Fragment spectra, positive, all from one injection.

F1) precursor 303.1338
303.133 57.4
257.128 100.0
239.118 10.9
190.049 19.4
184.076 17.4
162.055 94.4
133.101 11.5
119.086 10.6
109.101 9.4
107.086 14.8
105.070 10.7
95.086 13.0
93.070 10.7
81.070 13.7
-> C16H19N2O4+; most likely C16H18N2O4 as [M+H]+. No structure assigned. tR 618 s.
Annotated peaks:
- m/z 81.070 C6H9+
- m/z 93.070 C7H9+
- m/z 95.086 C7H11+
- m/z 105.070 C8H9+
- m/z 107.086 C8H11+
- m/z 109.101 C8H13+
- m/z 119.086 C9H11+
- m/z 133.101 C10H13+
- m/z 162.055 C9H8NO2+
- m/z 184.076 C12H10NO+
- m/z 190.049 C10H8NO3+
- m/z 239.118 C15H15N2O+ loss of CH2O2 + H2O
- m/z 257.128 C15H17N2O2+ loss of CH2O2
- m/z 303.133 precursor

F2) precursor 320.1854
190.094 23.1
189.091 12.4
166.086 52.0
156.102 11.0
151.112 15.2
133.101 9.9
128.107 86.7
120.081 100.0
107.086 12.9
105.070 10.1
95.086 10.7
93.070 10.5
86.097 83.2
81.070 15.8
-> C18H26NO4+; most likely C18H25NO4 as [M+H]+. No structure assigned. tR 619 s.
Annotated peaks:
- m/z 81.070 C6H9+
- m/z 86.097 C5H12N+
- m/z 93.070 C7H9+
- m/z 95.086 C7H11+
- m/z 105.070 C8H9+
- m/z 107.086 C8H11+
- m/z 120.081 C8H10N+
- m/z 128.107 C7H14NO+
- m/z 133.101 C10H13+
- m/z 151.112 C10H15O+
- m/z 156.102 C8H14NO2+
- m/z 166.086 C9H12NO2+
- m/z 189.091 C12H13O2+

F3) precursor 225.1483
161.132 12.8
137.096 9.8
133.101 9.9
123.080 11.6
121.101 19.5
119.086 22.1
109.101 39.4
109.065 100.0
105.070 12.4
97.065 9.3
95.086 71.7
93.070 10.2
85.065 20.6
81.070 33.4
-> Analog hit: Dodecanedioic acid | O=C(O)CCCCCCCCCCC(=O)O | [M+H-H2O]+ | delta +12.0000 | +C. 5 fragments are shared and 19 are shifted. That gives C13H21O3+. The link is tentative. tR 621 s.
Annotated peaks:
- m/z 81.070 C6H9+
- m/z 85.065 C5H9O+
- m/z 93.070 C7H9+
- m/z 95.086 C7H11+
- m/z 97.065 C6H9O+
- m/z 105.070 C8H9+
- m/z 109.065 C7H9O+
- m/z 109.101 C8H13+
- m/z 119.086 C9H11+
- m/z 121.101 C9H13+
- m/z 123.080 C8H11O+
- m/z 133.101 C10H13+ loss of C3H8O3
- m/z 137.096 C9H13O+ loss of C4H8O2
- m/z 161.132 C12H17+ loss of CH2O2 + H2O

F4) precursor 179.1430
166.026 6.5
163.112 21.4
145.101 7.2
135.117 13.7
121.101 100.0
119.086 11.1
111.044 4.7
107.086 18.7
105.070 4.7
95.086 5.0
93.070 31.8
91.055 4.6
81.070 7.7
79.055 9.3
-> The ion is C12H19O+. tR 623 s.
Annotated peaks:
- m/z 79.055 C6H7+
- m/z 81.070 C6H9+ loss of C6H10O
- m/z 91.055 C7H7+ loss of C5H12O
- m/z 93.070 C7H9+ loss of C5H10O
- m/z 95.086 C7H11+ loss of C5H8O
- m/z 105.070 C8H9+ loss of C4H10O
- m/z 107.086 C8H11+ loss of C4H8O
- m/z 119.086 C9H11+ loss of C3H8O
- m/z 121.101 C9H13+ loss of C3H6O
- m/z 135.117 C10H15+ loss of C2H4O
- m/z 145.101 C11H13+ loss of CH6O
- m/z 163.112 C11H15O+ loss of CH4

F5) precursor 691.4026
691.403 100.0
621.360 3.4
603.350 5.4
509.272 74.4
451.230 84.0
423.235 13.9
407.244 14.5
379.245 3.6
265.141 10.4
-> C36H60NaO11+; most likely C36H60O11 as [M+Na]+. No structure assigned. tR 630 s.
Annotated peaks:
- m/z 265.141 C13H22NaO4+
- m/z 407.244 C23H35O6+
- m/z 423.235 C21H36NaO7+
- m/z 451.230 C22H36NaO8+
- m/z 509.272 C25H42NaO9+
- m/z 603.350 C32H52NaO9+ loss of C4H8O2
- m/z 691.403 precursor
Chance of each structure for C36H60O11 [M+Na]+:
- CCC1(C2OC(C3OC(O)(CO)C(C)CC3C)CC2C)CCC(C2(C)CCC3(CC(=O)C(C)C(C(C)C(OC)C(C)C(=O)O)O3)O2)O1 0.38
- other 0.62

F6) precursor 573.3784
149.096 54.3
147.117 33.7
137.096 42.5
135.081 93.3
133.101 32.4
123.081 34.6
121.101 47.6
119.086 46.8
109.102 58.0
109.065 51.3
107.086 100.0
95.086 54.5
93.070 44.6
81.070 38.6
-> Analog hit: alisol A 24-acetate | CC(=O)OC(C(O)CC(C)C1=C2CC(O)C3C4(C)CCC(=O)C(C)(C)C4CCC3(C)C2(C)CC1)C(C)(C)O | [M+H-H2O]+ | delta +58.0055 | +C2H2O2. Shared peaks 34, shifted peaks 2. Ion formula C34H53O7+. The link is tentative. tR 630 s.
Annotated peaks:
- m/z 81.070 C6H9+
- m/z 93.070 C7H9+
- m/z 95.086 C7H11+
- m/z 107.086 C8H11+
- m/z 109.065 C7H9O+
- m/z 109.102 C8H13+
- m/z 119.086 C9H11+
- m/z 121.101 C9H13+
- m/z 123.081 C8H11O+
- m/z 133.101 C10H13+
- m/z 135.081 C9H11O+
- m/z 137.096 C9H13O+
- m/z 147.117 C11H15+
- m/z 149.096 C10H13O+

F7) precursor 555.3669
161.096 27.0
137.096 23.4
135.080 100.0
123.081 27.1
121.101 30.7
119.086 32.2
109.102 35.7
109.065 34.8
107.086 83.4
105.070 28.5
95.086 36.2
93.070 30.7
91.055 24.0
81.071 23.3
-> Level 3: related to the [M+H]+ ion of Alisol C monoacetate, CC(=O)OC(CC(C)C1=C2CC(O)C3C4(C)CCC(=O)C(C)(C)C4CCC3(C)C2(C)CC1=O)C1OC1(C)C, with +C2H2 (+26.0157 Da). (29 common, 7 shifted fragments) That gives C34H50O6 ([M+H]+). Likely change: C2H2 more (two carbons and a double bond). The formula is firmer than the structure. tR 631 s.
Annotated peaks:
- m/z 81.071 C6H9+
- m/z 91.055 C7H7+
- m/z 93.070 C7H9+
- m/z 95.086 C7H11+
- m/z 105.070 C8H9+
- m/z 107.086 C8H11+
- m/z 109.065 C7H9O+
- m/z 109.102 C8H13+
- m/z 119.086 C9H11+
- m/z 121.101 C9H13+
- m/z 123.081 C8H11O+
- m/z 135.080 C9H11O+
- m/z 137.096 C9H13O+
- m/z 161.096 C11H13O+

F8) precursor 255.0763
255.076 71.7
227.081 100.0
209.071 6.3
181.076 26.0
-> C14H11N2O3+; most likely C14H10N2O3 as [M+H]+. No structure assigned. tR 632 s.
Annotated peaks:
- m/z 181.076 C12H9N2+ loss of C2H2O3
- m/z 209.071 C13H9N2O+ loss of CH2O2
- m/z 227.081 C13H11N2O2+ loss of CO
- m/z 255.076 precursor
Chance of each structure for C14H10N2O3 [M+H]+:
- 9H-Pyrido(3,4-b)indole-3-carboxylic acid, 1-acetyl-, CC(=O)c1nc(C(=O)O)cc2c1[nH]c1ccccc12 0.15
- O=C(O)c1cc2c([nH]c3ccccc32)c(C=CO)n1 (in silico) 0.05
- 5-methyl-4-oxo-1H-1,10-phenanthroline-2-carboxylic acid, Cc1cc2cccnc2c2[nH]c(C(=O)O)cc(=O)c12 0.03
- other 0.77

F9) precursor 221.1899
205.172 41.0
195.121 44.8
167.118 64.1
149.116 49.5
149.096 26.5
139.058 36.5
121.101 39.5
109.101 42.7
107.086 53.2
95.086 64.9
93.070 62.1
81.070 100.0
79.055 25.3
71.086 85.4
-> The ion is C15H25O+. tR 635 s.
Annotated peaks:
- m/z 71.086 C5H11+
- m/z 79.055 C6H7+
- m/z 81.070 C6H9+
- m/z 93.070 C7H9+
- m/z 95.086 C7H11+
- m/z 107.086 C8H11+
- m/z 109.101 C8H13+
- m/z 121.101 C9H13+
- m/z 149.096 C10H13O+ loss of C5H12

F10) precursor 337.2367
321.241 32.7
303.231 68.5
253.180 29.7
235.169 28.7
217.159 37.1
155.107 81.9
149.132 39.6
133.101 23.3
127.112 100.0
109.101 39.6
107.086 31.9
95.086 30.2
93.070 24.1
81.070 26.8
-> The ion is C20H33O4+. tR 636 s.
Annotated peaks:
- m/z 81.070 C6H9+
- m/z 93.070 C7H9+
- m/z 95.086 C7H11+
- m/z 107.086 C8H11+
- m/z 109.101 C8H13+
- m/z 127.112 C8H15O+
- m/z 133.101 C10H13+
- m/z 149.132 C11H17+
- m/z 155.107 C9H15O2+
- m/z 217.159 C15H21O+
- m/z 235.169 C15H23O2+
- m/z 253.180 C15H25O3+ loss of C5H8O

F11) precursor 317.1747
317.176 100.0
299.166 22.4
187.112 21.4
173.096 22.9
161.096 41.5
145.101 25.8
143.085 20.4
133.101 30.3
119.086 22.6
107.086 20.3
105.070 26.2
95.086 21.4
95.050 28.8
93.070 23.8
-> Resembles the [M+H]+ spectrum of 7alpha-Hydroxydehydrocostus lactone (C=C1CCC2(O)C(=C)C(=O)OC2C2C(=C)CCC12, m/z 247.1329); the precursor differs by +C4H6O. 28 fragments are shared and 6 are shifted. Ion C19H25O4+, neutral C19H24O4. The link is tentative. tR 638 s.
Annotated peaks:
- m/z 93.070 C7H9+
- m/z 95.050 C6H7O+
- m/z 95.086 C7H11+
- m/z 105.070 C8H9+
- m/z 107.086 C8H11+
- m/z 119.086 C9H11+
- m/z 133.101 C10H13+
- m/z 143.085 C11H11+
- m/z 145.101 C11H13+
- m/z 161.096 C11H13O+
- m/z 173.096 C12H13O+
- m/z 187.112 C13H15O+
- m/z 317.176 precursor

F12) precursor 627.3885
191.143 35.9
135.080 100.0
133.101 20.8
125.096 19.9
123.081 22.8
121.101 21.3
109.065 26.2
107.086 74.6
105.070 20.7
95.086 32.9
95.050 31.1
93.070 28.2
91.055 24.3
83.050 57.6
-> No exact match. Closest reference: carbenoxolone, CC1(C(=O)O)CCC2(C)CCC3(C)C(=CC(=O)C4C5(C)CCC(OC(=O)CCC(=O)O)C(C)(C)C5CCC43C)C2C1 ([M+H]+ 571.3629), shifted by +56.0262 (+C3H4O). (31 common, 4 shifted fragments) So [M+H]+ of C37H54O8. Treat the relationship as a lead only. tR 642 s.
Annotated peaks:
- m/z 83.050 C5H7O+
- m/z 91.055 C7H7+
- m/z 93.070 C7H9+
- m/z 95.050 C6H7O+
- m/z 95.086 C7H11+
- m/z 105.070 C8H9+
- m/z 107.086 C8H11+
- m/z 109.065 C7H9O+
- m/z 121.101 C9H13+
- m/z 123.081 C8H11O+
- m/z 125.096 C8H13O+
- m/z 133.101 C10H13+
- m/z 135.080 C9H11O+
- m/z 191.143 C13H19O+

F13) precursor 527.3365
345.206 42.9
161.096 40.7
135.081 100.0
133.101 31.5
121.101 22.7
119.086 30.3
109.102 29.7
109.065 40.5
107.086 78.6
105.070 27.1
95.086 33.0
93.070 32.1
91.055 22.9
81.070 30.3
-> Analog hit: Cucurbitacin IIb | CC(C)(O)CCC(=O)C(C)(O)C1C(O)CC2(C)C3CC=C4C(CC(O)C(O)C4(C)C)C3(C)C(=O)CC12C | [M+H-2H2O]+ | delta +42.0106 | +C2H2O. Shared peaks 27, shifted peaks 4. Ion formula C32H47O6+. The scaffold is a hypothesis. tR 647 s.
Annotated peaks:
- m/z 81.070 C6H9+
- m/z 91.055 C7H7+
- m/z 93.070 C7H9+
- m/z 95.086 C7H11+
- m/z 105.070 C8H9+
- m/z 107.086 C8H11+
- m/z 109.065 C7H9O+
- m/z 109.102 C8H13+
- m/z 119.086 C9H11+
- m/z 121.101 C9H13+
- m/z 133.101 C10H13+
- m/z 135.081 C9H11O+
- m/z 161.096 C11H13O+

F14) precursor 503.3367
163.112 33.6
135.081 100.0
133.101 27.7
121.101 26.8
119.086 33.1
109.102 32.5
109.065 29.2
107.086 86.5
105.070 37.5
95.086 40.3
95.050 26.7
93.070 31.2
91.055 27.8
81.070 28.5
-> The ion is C30H47O6+. tR 648 s.
Annotated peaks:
- m/z 81.070 C6H9+
- m/z 91.055 C7H7+
- m/z 93.070 C7H9+
- m/z 95.050 C6H7O+
- m/z 95.086 C7H11+
- m/z 105.070 C8H9+
- m/z 107.086 C8H11+
- m/z 109.065 C7H9O+
- m/z 109.102 C8H13+
- m/z 119.086 C9H11+
- m/z 121.101 C9H13+
- m/z 133.101 C10H13+
- m/z 135.081 C9H11O+
- m/z 163.112 C11H15O+

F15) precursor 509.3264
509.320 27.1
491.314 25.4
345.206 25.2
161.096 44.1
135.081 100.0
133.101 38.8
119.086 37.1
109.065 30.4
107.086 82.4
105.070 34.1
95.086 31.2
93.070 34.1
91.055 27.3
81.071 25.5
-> Ion formula probably C32H45O5+. tR 650 s.
Annotated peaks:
- m/z 81.071 C6H9+
- m/z 91.055 C7H7+
- m/z 93.070 C7H9+
- m/z 95.086 C7H11+
- m/z 105.070 C8H9+
- m/z 107.086 C8H11+
- m/z 109.065 C7H9O+
- m/z 119.086 C9H11+
- m/z 133.101 C10H13+
- m/z 135.081 C9H11O+
- m/z 161.096 C11H13O+
- m/z 345.206 C21H29O4+

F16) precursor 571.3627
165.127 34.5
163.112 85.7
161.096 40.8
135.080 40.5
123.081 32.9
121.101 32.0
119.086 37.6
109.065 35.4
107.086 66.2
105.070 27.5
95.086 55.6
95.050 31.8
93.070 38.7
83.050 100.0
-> C34H51O7+; most likely C34H50O7 as [M+H]+. No structure assigned. tR 653 s.
Annotated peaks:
- m/z 83.050 C5H7O+
- m/z 93.070 C7H9+
- m/z 95.050 C6H7O+
- m/z 95.086 C7H11+
- m/z 105.070 C8H9+
- m/z 107.086 C8H11+
- m/z 109.065 C7H9O+
- m/z 119.086 C9H11+
- m/z 121.101 C9H13+
- m/z 123.081 C8H11O+
- m/z 135.080 C9H11O+
- m/z 161.096 C11H13O+
- m/z 163.112 C11H15O+
- m/z 165.127 C11H17O+
Chance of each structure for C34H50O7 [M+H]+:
- carbenoxolone, CC1(C(=O)O)CCC2(C)CCC3(C)C(=CC(=O)C4C5(C)CCC(OC(=O)CCC(=O)O)C(C)(C)C5CCC43C)C2C1 0.15
- other 0.85

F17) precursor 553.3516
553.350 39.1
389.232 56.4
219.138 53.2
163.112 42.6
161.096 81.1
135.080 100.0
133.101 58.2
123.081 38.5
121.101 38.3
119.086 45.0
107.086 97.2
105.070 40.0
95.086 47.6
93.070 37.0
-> The ion is C34H49O6+. tR 656 s.
Annotated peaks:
- m/z 93.070 C7H9+
- m/z 95.086 C7H11+
- m/z 105.070 C8H9+
- m/z 107.086 C8H11+
- m/z 119.086 C9H11+
- m/z 121.101 C9H13+
- m/z 123.081 C8H11O+
- m/z 133.101 C10H13+
- m/z 135.080 C9H11O+
- m/z 161.096 C11H13O+
- m/z 163.112 C11H15O+
- m/z 219.138 C14H19O2+
- m/z 389.232 C23H33O5+
- m/z 553.350 precursor

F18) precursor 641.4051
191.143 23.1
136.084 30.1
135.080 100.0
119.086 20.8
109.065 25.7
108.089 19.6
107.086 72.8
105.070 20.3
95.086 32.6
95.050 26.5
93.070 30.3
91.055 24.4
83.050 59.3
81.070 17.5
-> Best formula C38H56O8 as [M+H]+; not identified further. tR 658 s.
Annotated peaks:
- m/z 81.070 C6H9+
- m/z 83.050 C5H7O+
- m/z 91.055 C7H7+
- m/z 93.070 C7H9+
- m/z 95.050 C6H7O+
- m/z 95.086 C7H11+
- m/z 105.070 C8H9+
- m/z 107.086 C8H11+
- m/z 109.065 C7H9O+
- m/z 119.086 C9H11+
- m/z 135.080 C9H11O+
- m/z 191.143 C13H19O+

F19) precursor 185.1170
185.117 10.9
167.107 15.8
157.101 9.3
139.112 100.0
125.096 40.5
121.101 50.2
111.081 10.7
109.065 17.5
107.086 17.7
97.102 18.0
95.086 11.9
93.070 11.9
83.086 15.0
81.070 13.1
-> The ion is C10H17O3+. May be an in-source fragment. tR 659 s.
Annotated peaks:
- m/z 81.070 C6H9+
- m/z 83.086 C6H11+
- m/z 93.070 C7H9+ loss of C3H8O3
- m/z 95.086 C7H11+ loss of C3H6O3
- m/z 97.102 C7H13+ loss of C3H4O3
- m/z 107.086 C8H11+ loss of C2H6O3
- m/z 109.065 C7H9O+ loss of C3H8O2
- m/z 111.081 C7H11O+ loss of C3H6O2
- m/z 121.101 C9H13+ loss of CH2O2 + H2O
- m/z 125.096 C8H13O+ loss of C2H4O2
- m/z 139.112 C9H15O+ loss of CH2O2
- m/z 167.107 C10H15O2+ loss of H2O
- m/z 185.117 precursor

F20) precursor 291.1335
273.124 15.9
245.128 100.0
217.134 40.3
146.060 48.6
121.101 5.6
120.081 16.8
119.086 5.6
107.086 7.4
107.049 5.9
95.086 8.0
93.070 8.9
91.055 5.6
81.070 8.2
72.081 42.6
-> C15H19N2O4+; most likely C15H18N2O4 as [M+H]+. No structure assigned. tR 661 s.
Annotated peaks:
- m/z 72.081 C4H10N+
- m/z 81.070 C6H9+
- m/z 91.055 C7H7+
- m/z 93.070 C7H9+
- m/z 95.086 C7H11+
- m/z 107.049 C7H7O+
- m/z 107.086 C8H11+
- m/z 119.086 C9H11+
- m/z 120.081 C8H10N+
- m/z 121.101 C9H13+
- m/z 146.060 C9H8NO+
- m/z 217.134 C13H17N2O+ loss of C2H2O3
- m/z 245.128 C14H17N2O2+ loss of CH2O2
- m/z 273.124 C15H17N2O3+ loss of H2O

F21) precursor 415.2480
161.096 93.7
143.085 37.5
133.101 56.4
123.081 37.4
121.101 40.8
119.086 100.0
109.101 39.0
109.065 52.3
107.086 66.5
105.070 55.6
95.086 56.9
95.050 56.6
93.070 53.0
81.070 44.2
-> The ion is C25H35O5+. tR 662 s.
Annotated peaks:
- m/z 81.070 C6H9+
- m/z 93.070 C7H9+
- m/z 95.050 C6H7O+
- m/z 95.086 C7H11+
- m/z 105.070 C8H9+
- m/z 107.086 C8H11+
- m/z 109.065 C7H9O+
- m/z 109.101 C8H13+
- m/z 119.086 C9H11+
- m/z 121.101 C9H13+
- m/z 123.081 C8H11O+
- m/z 133.101 C10H13+
- m/z 143.085 C11H11+
- m/z 161.096 C11H13O+

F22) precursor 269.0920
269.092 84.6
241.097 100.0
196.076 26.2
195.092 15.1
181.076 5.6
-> The ion is C15H13N2O3+. tR 662 s.
Annotated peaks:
- m/z 181.076 C12H9N2+ loss of C3H4O3
- m/z 195.092 C13H11N2+ loss of C2H2O3
- m/z 196.076 C13H10NO+ loss of C2H3NO2
- m/z 241.097 C14H13N2O2+ loss of CO
- m/z 269.092 precursor

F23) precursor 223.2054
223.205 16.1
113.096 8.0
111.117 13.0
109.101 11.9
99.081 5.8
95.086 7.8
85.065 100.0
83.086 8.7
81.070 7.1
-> The ion is C15H27O+. tR 666 s.
Annotated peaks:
- m/z 81.070 C6H9+
- m/z 83.086 C6H11+
- m/z 85.065 C5H9O+
- m/z 95.086 C7H11+
- m/z 99.081 C6H11O+
- m/z 109.101 C8H13+
- m/z 111.117 C8H15+
- m/z 113.096 C7H13O+
- m/z 223.205 precursor

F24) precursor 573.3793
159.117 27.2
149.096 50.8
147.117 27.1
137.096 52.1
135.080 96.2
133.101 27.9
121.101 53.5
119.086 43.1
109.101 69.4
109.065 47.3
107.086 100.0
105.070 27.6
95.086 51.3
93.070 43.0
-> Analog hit: alisol A 24-acetate | CC(=O)OC(C(O)CC(C)C1=C2CC(O)C3C4(C)CCC(=O)C(C)(C)C4CCC3(C)C2(C)CC1)C(C)(C)O | [M+H-H2O]+ | delta +58.0055 | +C2H2O2. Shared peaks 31, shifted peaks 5. That gives C34H53O7+. The formula is firmer than the structure. tR 667 s.
Annotated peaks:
- m/z 93.070 C7H9+
- m/z 95.086 C7H11+
- m/z 105.070 C8H9+
- m/z 107.086 C8H11+
- m/z 109.065 C7H9O+
- m/z 109.101 C8H13+
- m/z 119.086 C9H11+
- m/z 121.101 C9H13+
- m/z 133.101 C10H13+
- m/z 135.080 C9H11O+
- m/z 137.096 C9H13O+
- m/z 147.117 C11H15+
- m/z 149.096 C10H13O+
- m/z 159.117 C12H15+

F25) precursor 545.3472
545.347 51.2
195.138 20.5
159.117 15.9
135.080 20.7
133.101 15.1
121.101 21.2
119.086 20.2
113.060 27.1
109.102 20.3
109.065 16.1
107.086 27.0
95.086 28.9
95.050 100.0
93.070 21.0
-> The ion is C32H49O7+. tR 668 s.
Annotated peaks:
- m/z 93.070 C7H9+
- m/z 95.050 C6H7O+
- m/z 95.086 C7H11+
- m/z 107.086 C8H11+
- m/z 109.065 C7H9O+
- m/z 109.102 C8H13+
- m/z 113.060 C6H9O2+
- m/z 119.086 C9H11+
- m/z 121.101 C9H13+
- m/z 133.101 C10H13+
- m/z 135.080 C9H11O+
- m/z 159.117 C12H15+
- m/z 195.138 C12H19O2+
- m/z 545.347 precursor

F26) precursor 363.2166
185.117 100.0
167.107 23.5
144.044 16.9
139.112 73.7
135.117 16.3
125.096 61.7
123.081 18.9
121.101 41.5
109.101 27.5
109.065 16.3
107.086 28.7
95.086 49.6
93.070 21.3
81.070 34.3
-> Best formula C21H30O5 as [M+H]+; not identified further. tR 668 s.
Annotated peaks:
- m/z 81.070 C6H9+
- m/z 93.070 C7H9+
- m/z 95.086 C7H11+
- m/z 107.086 C8H11+
- m/z 109.065 C7H9O+
- m/z 109.101 C8H13+
- m/z 121.101 C9H13+
- m/z 123.081 C8H11O+
- m/z 125.096 C8H13O+
- m/z 135.117 C10H15+
- m/z 139.112 C9H15O+
- m/z 167.107 C10H15O2+
- m/z 185.117 C10H17O3+

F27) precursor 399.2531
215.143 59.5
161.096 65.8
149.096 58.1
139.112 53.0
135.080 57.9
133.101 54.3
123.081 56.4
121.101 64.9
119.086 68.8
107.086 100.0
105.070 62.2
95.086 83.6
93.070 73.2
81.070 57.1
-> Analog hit: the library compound | COC(=O)C1(C)CCC2(C)CCC3(C)C(=C2C1)CC(=O)C1C2(C)CCC(=O)C(C)(C)C2CCC13C | [M+H]+ | delta -84.0939 | -C6H12. 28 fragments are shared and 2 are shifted. Ion C25H35O4+, neutral C25H34O4. The formula is firmer than the structure. tR 672 s.
Annotated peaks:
- m/z 81.070 C6H9+
- m/z 93.070 C7H9+
- m/z 95.086 C7H11+
- m/z 105.070 C8H9+
- m/z 107.086 C8H11+
- m/z 119.086 C9H11+
- m/z 121.101 C9H13+
- m/z 123.081 C8H11O+
- m/z 133.101 C10H13+
- m/z 135.080 C9H11O+
- m/z 149.096 C10H13O+
- m/z 161.096 C11H13O+
- m/z 215.143 C15H19O+

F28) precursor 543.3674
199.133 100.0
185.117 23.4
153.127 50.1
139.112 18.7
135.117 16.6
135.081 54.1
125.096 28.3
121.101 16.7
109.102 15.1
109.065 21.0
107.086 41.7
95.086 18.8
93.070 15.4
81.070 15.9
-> The ion is C33H51O6+. tR 675 s.
Annotated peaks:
- m/z 81.070 C6H9+
- m/z 93.070 C7H9+
- m/z 95.086 C7H11+
- m/z 107.086 C8H11+
- m/z 109.065 C7H9O+
- m/z 109.102 C8H13+
- m/z 121.101 C9H13+
- m/z 125.096 C8H13O+
- m/z 135.081 C9H11O+
- m/z 135.117 C10H15+
- m/z 139.112 C9H15O+
- m/z 153.127 C10H17O+
- m/z 185.117 C10H17O3+
- m/z 199.133 C11H19O3+

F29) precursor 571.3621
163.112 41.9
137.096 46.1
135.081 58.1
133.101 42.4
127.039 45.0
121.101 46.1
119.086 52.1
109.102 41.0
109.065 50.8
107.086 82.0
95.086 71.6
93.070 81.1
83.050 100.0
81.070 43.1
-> The ion is C34H51O7+. tR 677 s.
Annotated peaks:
- m/z 81.070 C6H9+
- m/z 83.050 C5H7O+
- m/z 93.070 C7H9+
- m/z 95.086 C7H11+
- m/z 107.086 C8H11+
- m/z 109.065 C7H9O+
- m/z 109.102 C8H13+
- m/z 119.086 C9H11+
- m/z 121.101 C9H13+
- m/z 127.039 C6H7O3+
- m/z 133.101 C10H13+
- m/z 135.081 C9H11O+
- m/z 137.096 C9H13O+
- m/z 163.112 C11H15O+

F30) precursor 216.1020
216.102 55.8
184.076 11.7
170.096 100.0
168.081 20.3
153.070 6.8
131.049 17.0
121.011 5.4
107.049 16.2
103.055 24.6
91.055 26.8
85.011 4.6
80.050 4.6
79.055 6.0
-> 3-phenyl-2-pyrrolylpropanoic acid, C13H13NO2, [M+H]+, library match (level 2). SMILES O=C(O)C(Cc1ccccc1)n1cccc1. tR 677 s.
Annotated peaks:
- m/z 79.055 C6H7+ (*c1ccccc1)
- m/z 80.050 C5H6N+
- m/z 91.055 C7H7+ benzyl/tropylium
- m/z 103.055 C8H7+
- m/z 107.049 C7H7O+
- m/z 131.049 C9H7O+ loss of C4H7NO
- m/z 153.070 C12H9+ loss of CH5NO2
- m/z 168.081 C12H10N+ loss of CH4O2
- m/z 170.096 C12H12N+ loss of CH2O2
- m/z 216.102 precursor

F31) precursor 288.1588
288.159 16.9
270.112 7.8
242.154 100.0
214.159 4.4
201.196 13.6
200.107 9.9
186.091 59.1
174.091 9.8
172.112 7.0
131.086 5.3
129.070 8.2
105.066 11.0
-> C17H22NO3+; most likely C17H21NO3 as [M+H]+. No structure assigned. tR 681 s.
Annotated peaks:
- m/z 129.070 C10H9+
- m/z 131.086 C10H11+
- m/z 172.112 C12H14N+
- m/z 174.091 C11H12NO+
- m/z 186.091 C12H12NO+
- m/z 200.107 C13H14NO+ loss of C4H8O2
- m/z 214.159 C15H20N+ loss of C2H2O3
- m/z 242.154 C16H20NO+ loss of CH2O2
- m/z 288.159 precursor

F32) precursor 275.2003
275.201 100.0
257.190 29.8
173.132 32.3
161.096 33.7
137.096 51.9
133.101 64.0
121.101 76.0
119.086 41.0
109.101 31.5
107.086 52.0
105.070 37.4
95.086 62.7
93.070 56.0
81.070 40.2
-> The ion is C18H27O2+. tR 682 s.
Annotated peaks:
- m/z 81.070 C6H9+
- m/z 93.070 C7H9+
- m/z 95.086 C7H11+
- m/z 105.070 C8H9+
- m/z 107.086 C8H11+
- m/z 109.101 C8H13+
- m/z 119.086 C9H11+
- m/z 121.101 C9H13+
- m/z 133.101 C10H13+
- m/z 137.096 C9H13O+
- m/z 161.096 C11H13O+
- m/z 173.132 C13H17+
- m/z 257.190 C18H25O+ loss of H2O
- m/z 275.201 precursor

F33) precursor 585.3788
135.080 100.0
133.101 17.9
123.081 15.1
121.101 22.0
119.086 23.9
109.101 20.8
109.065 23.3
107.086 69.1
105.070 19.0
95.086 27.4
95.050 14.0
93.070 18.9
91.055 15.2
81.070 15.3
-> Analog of Alisol C monoacetate (CC(=O)OC(CC(C)C1=C2CC(O)C3C4(C)CCC(=O)C(C)(C)C4CCC3(C)C2(C)CC1=O)C1OC1(C)C); mass difference +56.0262, +C3H4O. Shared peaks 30, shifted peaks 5. Ion C35H53O7+, neutral C35H52O7. The link is tentative. tR 682 s.
Annotated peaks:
- m/z 81.070 C6H9+
- m/z 91.055 C7H7+
- m/z 93.070 C7H9+
- m/z 95.086 C7H11+
- m/z 105.070 C8H9+
- m/z 107.086 C8H11+
- m/z 109.065 C7H9O+
- m/z 109.101 C8H13+
- m/z 119.086 C9H11+
- m/z 121.101 C9H13+
- m/z 123.081 C8H11O+
- m/z 133.101 C10H13+
- m/z 135.080 C9H11O+

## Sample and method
Species: Streptomyces scabiei
Mass spectrometer: Q Exactive
Sample: strain: 87.22; genotype: wild type; medium: modified MYM agar; extract: ethyl acetate
Data set: Streptomyces scabiei 87.22 MYMm/YMSm/OBA positive and negative ionization mode
